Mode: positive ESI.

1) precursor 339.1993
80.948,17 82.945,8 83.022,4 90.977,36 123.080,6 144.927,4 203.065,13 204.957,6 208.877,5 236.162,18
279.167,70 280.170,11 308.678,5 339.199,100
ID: No annotation. Eluted at 212 s.

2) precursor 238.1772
59.053,4 80.948,6 82.945,4 89.060,7 90.977,9 100.112,12 [C6H14N+] 101.060,5 [C5H9O2+] 121.101,12 [C9H13+] 123.080,60 [C8H11O+] 124.084,5
167.155,5 179.106,6 212.792,4 238.177,100 [C12H25NNaO2+ (precursor)]
ID: The ion is C12H25NNaO2+. Another ion of the same compound would help confirm this. (p = 0.98). Eluted at 214 s.

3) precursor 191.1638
57.071,22 [C4H9+] 59.050,100 [C3H7O+] 60.053,3 62.982,4 82.014,2 100.025,8 105.004,4 105.963,4 107.960,3 110.009,13
128.019,75 129.020,7 133.065,3 146.030,11
ID: Ion C10H23O3+, likely [M+H]+ of C10H22O3; structure open. Likely class: Organooxygen compounds. (p = 0.92). Eluted at 217 s.
Candidates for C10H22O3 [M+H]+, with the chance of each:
- 1-(1-butoxypropan-2-yloxy)propan-2-ol, CCCCOCC(C)OCC(C)O, p=0.27
- 2-(2-butoxypropoxy)propan-1-ol, CCCCOC(C)COC(C)CO, p=0.05
- 3-(3-butoxypropoxy)propan-1-ol, CCCCOCCCOCCCO (in silico), p=0.03
- 1-(2-butoxypropoxy)propan-2-ol, CCCCOC(C)COCC(C)O, p=0.03
- other, p=0.62

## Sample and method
Organism or sample type: Homo sapiens
Mass spectrometer: Q Exactive
Sample metadata: material: blood plasma
Title: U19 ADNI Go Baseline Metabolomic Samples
